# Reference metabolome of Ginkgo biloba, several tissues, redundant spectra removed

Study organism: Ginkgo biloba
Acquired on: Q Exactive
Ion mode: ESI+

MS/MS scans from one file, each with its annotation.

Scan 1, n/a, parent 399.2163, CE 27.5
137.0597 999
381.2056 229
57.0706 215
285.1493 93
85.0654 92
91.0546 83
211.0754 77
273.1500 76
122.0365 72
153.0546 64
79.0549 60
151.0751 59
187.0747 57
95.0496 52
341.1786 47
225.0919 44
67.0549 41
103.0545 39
Composition C24H31O5+; not identified further.
Peak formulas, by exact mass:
381.2056 = C24H29O4+ (loss of H2O)
285.1493 = C18H21O3+ (loss of C6H10O2)
225.0919 = C15H13O2+ (loss of C9H18O3)
211.0754 = C14H11O2+ (loss of C10H20O3)
187.0747 = C12H11O2+
153.0546 = C8H9O3+
151.0751 = C9H11O2+
137.0597 = C8H9O2+
95.0496 = C6H7O+
91.0546 = C7H7+
85.0654 = C5H9O+
79.0549 = C6H7+
67.0549 = C5H7+
57.0706 = C4H9+

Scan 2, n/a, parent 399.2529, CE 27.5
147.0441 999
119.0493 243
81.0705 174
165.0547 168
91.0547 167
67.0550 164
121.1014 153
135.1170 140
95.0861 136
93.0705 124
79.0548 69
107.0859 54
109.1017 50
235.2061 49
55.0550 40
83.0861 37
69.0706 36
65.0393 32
Composition C25H35O4+; not identified further. Likely class: Cinnamic acids and derivatives.
Peak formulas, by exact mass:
235.2061 = C16H27O+ (loss of C9H8O3)
165.0547 = C9H9O3+
147.0441 = C9H7O2+
135.1170 = C10H15+
121.1014 = C9H13+
119.0493 = C8H7O+
109.1017 = C8H13+
107.0859 = C8H11+
95.0861 = C7H11+
93.0705 = C7H9+
91.0547 = C7H7+
81.0705 = C6H9+
79.0548 = C6H7+
67.0550 = C5H7+
55.0550 = C4H7+

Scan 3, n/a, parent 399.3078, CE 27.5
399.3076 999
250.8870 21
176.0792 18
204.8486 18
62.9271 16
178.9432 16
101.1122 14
Not annotated.

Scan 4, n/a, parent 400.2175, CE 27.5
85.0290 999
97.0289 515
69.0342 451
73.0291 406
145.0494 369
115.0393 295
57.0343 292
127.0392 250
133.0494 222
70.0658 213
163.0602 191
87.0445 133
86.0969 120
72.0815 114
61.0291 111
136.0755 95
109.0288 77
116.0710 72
Composition C16H34NO10+; not identified further. Likely class: Fatty Acyls.
Peak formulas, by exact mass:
163.0602 = C6H11O5+
145.0494 = C6H9O4+
133.0494 = C5H9O4+
127.0392 = C6H7O3+
115.0393 = C5H7O3+
109.0288 = C6H5O2+
97.0289 = C5H5O2+
87.0445 = C4H7O2+
85.0290 = C4H5O2+
73.0291 = C3H5O2+
69.0342 = C4H5O+
61.0291 = C2H5O2+
57.0343 = C3H5O+

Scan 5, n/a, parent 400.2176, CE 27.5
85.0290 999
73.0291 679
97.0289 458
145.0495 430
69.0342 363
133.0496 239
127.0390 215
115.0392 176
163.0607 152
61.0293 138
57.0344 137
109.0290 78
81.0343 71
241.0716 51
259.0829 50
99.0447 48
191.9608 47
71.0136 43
C16H34NO10+; most likely C16H30O10 as [M+NH4]+. No structure assigned. Likely class: Fatty Acyls.
Peak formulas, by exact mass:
163.0607 = C6H11O5+
145.0495 = C6H9O4+
133.0496 = C5H9O4+
127.0390 = C6H7O3+
115.0392 = C5H7O3+
109.0290 = C6H5O2+
99.0447 = C5H7O2+
97.0289 = C5H5O2+
85.0290 = C4H5O2+
81.0343 = C5H5O+
73.0291 = C3H5O2+
71.0136 = C3H3O2+
69.0342 = C4H5O+
61.0293 = C2H5O2+
57.0344 = C3H5O+
Possible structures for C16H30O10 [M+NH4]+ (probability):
CC(C)CCOC1OC(COC2OCC(O)C(O)C2O)C(O)C(O)C1O, p=0.10
CCCCCOC1OC(COC2OCC(O)C(O)C2O)C(O)C(O)C1O (in silico), p=0.08
other, p=0.82

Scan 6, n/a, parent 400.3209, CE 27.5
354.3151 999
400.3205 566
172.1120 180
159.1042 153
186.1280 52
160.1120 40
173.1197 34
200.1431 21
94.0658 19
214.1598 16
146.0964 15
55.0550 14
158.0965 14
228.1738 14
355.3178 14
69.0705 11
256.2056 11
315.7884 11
C26H42NO2+; most likely C26H41NO2 as [M+H]+. No structure assigned.
Peak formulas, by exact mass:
400.3205 = precursor
354.3151 = C25H40N+ (loss of CH2O2)
186.1280 = C13H16N+
172.1120 = C12H14N+
160.1120 = C11H14N+
159.1042 = C11H13N+•

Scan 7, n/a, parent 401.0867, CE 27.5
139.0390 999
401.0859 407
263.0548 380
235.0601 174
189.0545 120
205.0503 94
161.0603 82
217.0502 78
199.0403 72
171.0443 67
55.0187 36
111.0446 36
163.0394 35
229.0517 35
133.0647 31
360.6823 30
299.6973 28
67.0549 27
Composition C20H17O9+; not identified further.
Peak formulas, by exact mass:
401.0859 = precursor
263.0548 = C13H11O6+ (loss of C7H6O3)
235.0601 = C12H11O5+ (loss of C8H6O4)
217.0502 = C12H9O4+ (loss of C8H8O5)
205.0503 = C11H9O4+ (loss of C9H8O5)
189.0545 = C11H9O3+
171.0443 = C11H7O2+
161.0603 = C10H9O2+
139.0390 = C7H7O3+

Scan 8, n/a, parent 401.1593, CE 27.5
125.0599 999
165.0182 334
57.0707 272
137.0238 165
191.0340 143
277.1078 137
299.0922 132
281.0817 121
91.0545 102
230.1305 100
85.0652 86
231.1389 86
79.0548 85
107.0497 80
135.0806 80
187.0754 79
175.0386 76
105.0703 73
C22H25O7+; most likely C22H24O7 as [M+H]+. No structure assigned.
Peak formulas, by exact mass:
299.0922 = C17H15O5+ (loss of C5H10O2)
281.0817 = C17H13O4+ (loss of C5H12O3)
277.1078 = C15H17O5+ (loss of C7H8O2)
231.1389 = C15H19O2+ (loss of C7H6O5)
230.1305 = C15H18O2+•
191.0340 = C10H7O4+
187.0754 = C12H11O2+
175.0386 = C10H7O3+
165.0182 = C8H5O4+
137.0238 = C7H5O3+
135.0806 = C9H11O+
125.0599 = C7H9O2+
107.0497 = C7H7O+
105.0703 = C8H9+
91.0545 = C7H7+
85.0652 = C5H9O+
79.0548 = C6H7+
57.0707 = C4H9+
Possible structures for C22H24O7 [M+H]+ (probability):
CC1(C)OC2OC(C(=O)Oc3ccc4ccccc4c3)C3OC(C)(C)OC3C2O1, p=0.21
CC1(C)OC2OC(C(=O)Oc3cccc4ccccc34)C3OC(C)(C)OC3C2O1, p=0.17
other, p=0.62

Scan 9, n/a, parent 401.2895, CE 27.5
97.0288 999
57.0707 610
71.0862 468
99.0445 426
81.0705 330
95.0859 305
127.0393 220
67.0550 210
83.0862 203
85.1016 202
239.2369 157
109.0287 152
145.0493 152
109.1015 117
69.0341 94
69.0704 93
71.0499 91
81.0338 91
Composition C22H41O6+; not identified further.
Peak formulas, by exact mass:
239.2369 = C16H31O+ (loss of C6H10O5)
145.0493 = C6H9O4+
127.0393 = C6H7O3+
109.1015 = C8H13+
109.0287 = C6H5O2+
99.0445 = C5H7O2+
97.0288 = C5H5O2+
95.0859 = C7H11+
85.1016 = C6H13+
83.0862 = C6H11+
81.0705 = C6H9+
81.0338 = C5H5O+
71.0862 = C5H11+
71.0499 = C4H7O+
69.0704 = C5H9+
69.0341 = C4H5O+
67.0550 = C5H7+
57.0707 = C4H9+

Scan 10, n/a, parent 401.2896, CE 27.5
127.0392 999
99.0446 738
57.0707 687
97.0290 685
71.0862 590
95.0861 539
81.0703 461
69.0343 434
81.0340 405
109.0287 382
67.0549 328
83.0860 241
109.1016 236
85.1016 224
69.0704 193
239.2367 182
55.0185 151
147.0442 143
Composition C22H41O6+; not identified further.
Peak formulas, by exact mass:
239.2367 = C16H31O+ (loss of C6H10O5)
147.0442 = C9H7O2+
127.0392 = C6H7O3+
109.1016 = C8H13+
109.0287 = C6H5O2+
99.0446 = C5H7O2+
97.0290 = C5H5O2+
95.0861 = C7H11+
85.1016 = C6H13+
83.0860 = C6H11+
81.0703 = C6H9+
81.0340 = C5H5O+
71.0862 = C5H11+
69.0704 = C5H9+
69.0343 = C4H5O+
67.0549 = C5H7+
57.0707 = C4H9+
55.0185 = C3H3O+

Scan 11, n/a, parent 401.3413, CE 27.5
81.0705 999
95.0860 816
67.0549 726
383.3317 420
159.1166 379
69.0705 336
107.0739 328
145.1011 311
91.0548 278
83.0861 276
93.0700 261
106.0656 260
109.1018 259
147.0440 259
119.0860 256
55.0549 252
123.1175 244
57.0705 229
Composition C27H45O2+; not identified further.
Peak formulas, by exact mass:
383.3317 = C27H43O+ (loss of H2O)
159.1166 = C12H15+
147.0440 = C9H7O2+
145.1011 = C11H13+
123.1175 = C9H15+
119.0860 = C9H11+
109.1018 = C8H13+
95.0860 = C7H11+
93.0700 = C7H9+
91.0548 = C7H7+
83.0861 = C6H11+
81.0705 = C6H9+
69.0705 = C5H9+
67.0549 = C5H7+
57.0705 = C4H9+
55.0549 = C4H7+
Possible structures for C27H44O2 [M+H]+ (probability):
alfacalcidol, C=C1C(=CC=C2CCCC3(C)C2CCC3C(C)CCCC(C)C)CC(O)CC1O, p=0.20
Calcidiol, C=C1CCC(O)CC1=CC=C1CCCC2(C)C1CCC2C(C)CCCC(C)(C)O, p=0.09
C=C1C(=CC=C2CCCC3(C)C2CCC3C(C)CCCC(C)(C)O)CCCC1O, p=0.06
C=C1CC(O)C(O)CC1=CC=C1CCCC2(C)C1CCC2C(C)CCCC(C)C, p=0.06
other, p=0.59

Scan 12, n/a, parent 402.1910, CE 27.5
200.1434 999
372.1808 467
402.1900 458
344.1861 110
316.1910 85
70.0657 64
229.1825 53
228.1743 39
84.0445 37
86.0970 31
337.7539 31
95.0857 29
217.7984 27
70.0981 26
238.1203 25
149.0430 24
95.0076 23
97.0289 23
Formula only (level 4): ion C22H28NO6+; adduct uncertain.
Peak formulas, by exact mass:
402.1900 = precursor
372.1808 = C21H26NO5+ (loss of CH2O)
344.1861 = C20H26NO4+ (loss of C2H2O2)
316.1910 = C19H26NO3+ (loss of C3H2O3)
200.1434 = C14H18N+
70.0657 = C4H8N+

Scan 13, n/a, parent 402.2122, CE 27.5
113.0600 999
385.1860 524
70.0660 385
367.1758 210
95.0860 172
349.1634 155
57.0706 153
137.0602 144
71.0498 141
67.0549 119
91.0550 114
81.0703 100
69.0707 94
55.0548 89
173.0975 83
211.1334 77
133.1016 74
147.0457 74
Composition C19H32NO8+; not identified further.
Peak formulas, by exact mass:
385.1860 = C19H29O8+ (loss of NH3)
367.1758 = C19H27O7+ (loss of H2O + NH3)
211.1334 = C12H19O3+ (loss of C7H13NO5)
137.0602 = C8H9O2+
133.1016 = C10H13+
113.0600 = C6H9O2+
95.0860 = C7H11+
91.0550 = C7H7+
81.0703 = C6H9+
71.0498 = C4H7O+
69.0707 = C5H9+
67.0549 = C5H7+
57.0706 = C4H9+
55.0548 = C4H7+

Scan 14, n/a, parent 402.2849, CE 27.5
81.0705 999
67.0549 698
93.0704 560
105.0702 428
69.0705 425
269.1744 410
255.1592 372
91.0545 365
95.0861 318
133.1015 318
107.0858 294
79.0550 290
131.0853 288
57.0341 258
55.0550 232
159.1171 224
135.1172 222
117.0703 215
C21H40NO6+; most likely C21H36O6 as [M+NH4]+. No structure assigned.
Peak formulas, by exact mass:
269.1744 = C15H25O4+ (loss of C6H15NO2)
255.1592 = C14H23O4+ (loss of C7H17NO2)
159.1171 = C12H15+
135.1172 = C10H15+
133.1015 = C10H13+
131.0853 = C10H11+
117.0703 = C9H9+
107.0858 = C8H11+
105.0702 = C8H9+
95.0861 = C7H11+
93.0704 = C7H9+
91.0545 = C7H7+
81.0705 = C6H9+
79.0550 = C6H7+
69.0705 = C5H9+
67.0549 = C5H7+
57.0341 = C3H5O+
55.0550 = C4H7+

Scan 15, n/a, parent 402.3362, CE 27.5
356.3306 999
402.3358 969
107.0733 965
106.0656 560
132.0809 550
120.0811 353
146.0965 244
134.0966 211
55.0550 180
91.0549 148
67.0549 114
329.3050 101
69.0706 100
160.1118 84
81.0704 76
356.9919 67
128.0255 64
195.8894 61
C26H44NO2+; most likely C26H43NO2 as [M+H]+. No structure assigned. Likely class: Carboxylic acids and derivatives.
Peak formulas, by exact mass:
402.3358 = precursor
356.3306 = C25H42N+ (loss of CH2O2)
160.1118 = C11H14N+
146.0965 = C10H12N+
134.0966 = C9H12N+
132.0809 = C9H10N+
120.0811 = C8H10N+
107.0733 = C7H9N+•
106.0656 = C7H8N+
91.0549 = C7H7+
81.0704 = C6H9+
69.0706 = C5H9+
67.0549 = C5H7+
55.0550 = C4H7+
Possible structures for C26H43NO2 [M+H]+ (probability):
2-[4-[[(E)-octadec-9-enyl]amino]phenyl]acetic acid, CCCCCCCCC=CCCCCCCCCNc1ccc(CC(=O)O)cc1, p=0.12
CCCCCCCCC=CCCCCCCCNC(Cc1ccccc1)C(=O)O (in silico), p=0.05
other, p=0.83

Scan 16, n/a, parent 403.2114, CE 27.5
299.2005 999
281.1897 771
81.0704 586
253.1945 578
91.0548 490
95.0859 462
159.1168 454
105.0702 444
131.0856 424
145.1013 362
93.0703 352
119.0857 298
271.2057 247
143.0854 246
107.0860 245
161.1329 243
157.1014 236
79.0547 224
Composition C23H31O6+; not identified further.
Peak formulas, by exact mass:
299.2005 = C20H27O2+ (loss of C3H4O4)
281.1897 = C20H25O+ (loss of C3H6O5)
271.2057 = C19H27O+ (loss of C4H4O5)
253.1945 = C19H25+ (loss of C4H6O6)
161.1329 = C12H17+
159.1168 = C12H15+
157.1014 = C12H13+
145.1013 = C11H13+
143.0854 = C11H11+
131.0856 = C10H11+
119.0857 = C9H11+
107.0860 = C8H11+
105.0702 = C8H9+
95.0859 = C7H11+
93.0703 = C7H9+
91.0548 = C7H7+
81.0704 = C6H9+
79.0547 = C6H7+

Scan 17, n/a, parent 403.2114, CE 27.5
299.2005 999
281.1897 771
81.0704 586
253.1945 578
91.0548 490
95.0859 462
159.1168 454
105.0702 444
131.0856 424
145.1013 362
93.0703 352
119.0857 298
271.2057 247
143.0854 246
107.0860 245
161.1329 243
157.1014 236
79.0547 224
Composition C23H31O6+; not identified further.
Peak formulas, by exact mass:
299.2005 = C20H27O2+ (loss of C3H4O4)
281.1897 = C20H25O+ (loss of C3H6O5)
271.2057 = C19H27O+ (loss of C4H4O5)
253.1945 = C19H25+ (loss of C4H6O6)
161.1329 = C12H17+
159.1168 = C12H15+
157.1014 = C12H13+
145.1013 = C11H13+
143.0854 = C11H11+
131.0856 = C10H11+
119.0857 = C9H11+
107.0860 = C8H11+
105.0702 = C8H9+
95.0859 = C7H11+
93.0703 = C7H9+
91.0548 = C7H7+
81.0704 = C6H9+
79.0547 = C6H7+

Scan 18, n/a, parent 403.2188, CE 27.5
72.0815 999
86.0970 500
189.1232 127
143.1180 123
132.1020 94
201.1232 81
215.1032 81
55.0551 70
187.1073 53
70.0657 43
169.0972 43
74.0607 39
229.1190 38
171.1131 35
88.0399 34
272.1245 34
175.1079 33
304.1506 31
C17H31N4O7+; most likely C17H30N4O7 as [M+H]+. No structure assigned. Likely class: Polypeptides.
Peak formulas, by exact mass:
215.1032 = C9H15N2O4+ (loss of C8H16N2O3)
201.1232 = C9H17N2O3+
189.1232 = C8H17N2O3+
187.1073 = C8H15N2O3+
169.0972 = C8H13N2O2+
143.1180 = C7H15N2O+
132.1020 = C6H14NO2+
86.0970 = C5H12N+
72.0815 = C4H10N+
70.0657 = C4H8N+
55.0551 = C4H7+

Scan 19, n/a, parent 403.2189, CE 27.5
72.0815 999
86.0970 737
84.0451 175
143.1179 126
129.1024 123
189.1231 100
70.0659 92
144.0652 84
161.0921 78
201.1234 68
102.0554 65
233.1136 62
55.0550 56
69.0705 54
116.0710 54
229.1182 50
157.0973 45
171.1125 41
C17H31N4O7+; most likely C17H30N4O7 as [M+H]+. No structure assigned.
Peak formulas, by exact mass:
233.1136 = C9H17N2O5+ (loss of C8H14N2O2)
229.1182 = C10H17N2O4+ (loss of C7H14N2O3)
201.1234 = C9H17N2O3+
189.1231 = C8H17N2O3+
171.1125 = C8H15N2O2+
161.0921 = C6H13N2O3+
157.0973 = C7H13N2O2+
144.0652 = C6H10NO3+
143.1179 = C7H15N2O+
129.1024 = C6H13N2O+
116.0710 = C5H10NO2+
102.0554 = C4H8NO2+
86.0970 = C5H12N+
84.0451 = C4H6NO+
72.0815 = C4H10N+
70.0659 = C4H8N+
69.0705 = C5H9+
55.0550 = C4H7+
Possible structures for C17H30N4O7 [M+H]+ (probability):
CC(C)CC(NC(=O)CN)C(=O)NC(C(=O)NC(CC(=O)O)C(=O)O)C(C)C (in silico), p=0.07
CCC(C)C(NC(=O)CN)C(=O)NC(C(=O)NC(CC(=O)O)C(=O)O)C(C)C (in silico), p=0.04
other, p=0.89

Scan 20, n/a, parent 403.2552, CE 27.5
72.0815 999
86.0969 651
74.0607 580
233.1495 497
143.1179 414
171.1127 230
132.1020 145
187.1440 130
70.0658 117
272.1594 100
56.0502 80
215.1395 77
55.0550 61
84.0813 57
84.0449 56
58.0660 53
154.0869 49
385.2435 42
C18H35N4O6+; most likely C18H34N4O6 as [M+H]+. No structure assigned.
Peak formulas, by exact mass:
233.1495 = C10H21N2O4+ (loss of C8H14N2O2)
215.1395 = C10H19N2O3+ (loss of C8H16N2O3)
187.1440 = C9H19N2O2+
171.1127 = C8H15N2O2+
154.0869 = C8H12NO2+
143.1179 = C7H15N2O+
132.1020 = C6H14NO2+
86.0969 = C5H12N+
84.0813 = C5H10N+
84.0449 = C4H6NO+
74.0607 = C3H8NO+
72.0815 = C4H10N+
70.0658 = C4H8N+
58.0660 = C3H8N+
56.0502 = C3H6N+
55.0550 = C4H7+

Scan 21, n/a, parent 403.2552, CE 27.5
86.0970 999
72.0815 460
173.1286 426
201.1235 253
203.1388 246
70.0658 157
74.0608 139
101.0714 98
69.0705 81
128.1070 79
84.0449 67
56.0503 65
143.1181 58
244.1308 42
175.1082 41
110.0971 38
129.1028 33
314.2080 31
C18H35N4O6+; most likely C18H34N4O6 as [M+H]+. No structure assigned.
Peak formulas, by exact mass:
203.1388 = C9H19N2O3+
201.1235 = C9H17N2O3+
175.1082 = C7H15N2O3+
173.1286 = C8H17N2O2+
143.1181 = C7H15N2O+
128.1070 = C7H14NO+
101.0714 = C4H9N2O+
86.0970 = C5H12N+
84.0449 = C4H6NO+
74.0608 = C3H8NO+
72.0815 = C4H10N+
70.0658 = C4H8N+
69.0705 = C5H9+
56.0503 = C3H6N+

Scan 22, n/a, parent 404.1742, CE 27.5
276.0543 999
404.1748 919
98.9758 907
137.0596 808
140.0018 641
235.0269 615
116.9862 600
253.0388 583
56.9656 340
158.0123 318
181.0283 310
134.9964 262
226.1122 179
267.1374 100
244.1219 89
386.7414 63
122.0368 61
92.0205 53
Unknown.

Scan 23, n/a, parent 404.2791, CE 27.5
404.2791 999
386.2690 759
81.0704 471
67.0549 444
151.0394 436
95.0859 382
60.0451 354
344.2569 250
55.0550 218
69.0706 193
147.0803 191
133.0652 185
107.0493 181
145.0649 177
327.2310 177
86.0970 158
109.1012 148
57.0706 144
Composition C24H38NO4+; not identified further.
Peak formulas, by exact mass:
404.2791 = precursor
386.2690 = C24H36NO3+ (loss of H2O)
151.0394 = C8H7O3+
147.0803 = C10H11O+
145.0649 = C10H9O+
133.0652 = C9H9O+
109.1012 = C8H13+
107.0493 = C7H7O+
95.0859 = C7H11+
86.0970 = C5H12N+
81.0704 = C6H9+
69.0706 = C5H9+
67.0549 = C5H7+
60.0451 = C2H6NO+
57.0706 = C4H9+
55.0550 = C4H7+

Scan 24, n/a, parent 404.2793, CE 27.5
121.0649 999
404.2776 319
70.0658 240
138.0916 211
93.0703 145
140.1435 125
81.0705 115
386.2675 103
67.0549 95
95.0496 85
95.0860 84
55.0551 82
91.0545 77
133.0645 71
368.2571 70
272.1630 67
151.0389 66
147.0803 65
C24H38NO4+; most likely C24H37NO4 as [M+H]+. No structure assigned.
Peak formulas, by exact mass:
404.2776 = precursor
151.0389 = C8H7O3+
147.0803 = C10H11O+
140.1435 = C9H18N+
138.0916 = C8H12NO+
133.0645 = C9H9O+
121.0649 = C8H9O+
95.0860 = C7H11+
95.0496 = C6H7O+
93.0703 = C7H9+
91.0545 = C7H7+
81.0705 = C6H9+
70.0658 = C4H8N+
67.0549 = C5H7+
55.0551 = C4H7+

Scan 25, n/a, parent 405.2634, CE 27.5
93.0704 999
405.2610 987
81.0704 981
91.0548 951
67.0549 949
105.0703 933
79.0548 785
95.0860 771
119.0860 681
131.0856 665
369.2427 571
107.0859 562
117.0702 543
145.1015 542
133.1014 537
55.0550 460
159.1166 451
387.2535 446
Unknown.

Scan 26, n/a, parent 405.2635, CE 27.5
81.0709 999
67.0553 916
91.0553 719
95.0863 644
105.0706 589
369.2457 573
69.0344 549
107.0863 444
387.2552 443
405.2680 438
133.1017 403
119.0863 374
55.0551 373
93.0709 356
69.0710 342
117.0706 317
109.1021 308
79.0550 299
Composition C24H37O5+; not identified further.
Peak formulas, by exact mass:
405.2680 = precursor
133.1017 = C10H13+
119.0863 = C9H11+
117.0706 = C9H9+
109.1021 = C8H13+
107.0863 = C8H11+
105.0706 = C8H9+
95.0863 = C7H11+
93.0709 = C7H9+
91.0553 = C7H7+
81.0709 = C6H9+
79.0550 = C6H7+
69.0344 = C4H5O+
55.0551 = C4H7+

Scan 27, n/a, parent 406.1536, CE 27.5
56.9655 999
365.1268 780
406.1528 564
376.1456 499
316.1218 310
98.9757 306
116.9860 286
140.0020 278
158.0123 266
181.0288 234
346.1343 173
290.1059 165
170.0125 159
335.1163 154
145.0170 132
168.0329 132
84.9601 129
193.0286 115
No annotation.

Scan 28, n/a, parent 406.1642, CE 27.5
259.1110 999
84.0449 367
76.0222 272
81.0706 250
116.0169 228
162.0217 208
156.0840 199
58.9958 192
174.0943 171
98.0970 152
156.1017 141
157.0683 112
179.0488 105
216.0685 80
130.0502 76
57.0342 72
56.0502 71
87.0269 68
C16H28N3O7S+; most likely C16H27N3O7S as [M+H]+. No structure assigned. Likely class: Carboxylic acids and derivatives.
Peak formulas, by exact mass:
259.1110 = C11H19N2O3S+ (loss of C5H9NO4)
174.0943 = C8H16NOS+
162.0217 = C5H8NO3S+
157.0683 = C8H13OS+
156.1017 = C8H14NO2+
156.0840 = C8H14NS+
130.0502 = C5H8NO3+
116.0169 = C4H6NOS+
98.0970 = C6H12N+
87.0269 = C4H7S+
84.0449 = C4H6NO+
81.0706 = C6H9+
76.0222 = C2H6NS+
58.9958 = C2H3S+
57.0342 = C3H5O+
56.0502 = C3H6N+
Possible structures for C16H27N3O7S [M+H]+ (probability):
CCCC(CC=O)SCC(NC(=O)CCC(N)C(=O)O)C(=O)NCC(=O)O, p=0.30
other, p=0.70

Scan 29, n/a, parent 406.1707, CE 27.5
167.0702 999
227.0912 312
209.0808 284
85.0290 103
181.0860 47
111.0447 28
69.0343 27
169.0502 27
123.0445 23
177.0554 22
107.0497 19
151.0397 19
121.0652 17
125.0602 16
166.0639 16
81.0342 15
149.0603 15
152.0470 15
C17H28NO10+; most likely C17H24O10 as [M+NH4]+. No structure assigned. Likely class: Organooxygen compounds.
Peak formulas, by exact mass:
227.0912 = C11H15O5+ (loss of C6H13NO5)
209.0808 = C11H13O4+ (loss of C6H15NO6)
181.0860 = C10H13O3+
167.0702 = C9H11O3+
85.0290 = C4H5O2+
Possible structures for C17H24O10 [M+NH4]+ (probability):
COc1cc(CCC(=O)O)cc(OC)c1OC1OC(CO)C(O)C(O)C1O (in silico), p=0.16
COc1cc(CCC(=O)OC2OC(CO)C(O)C(O)C2O)cc(OC)c1O (in silico), p=0.03
other, p=0.81
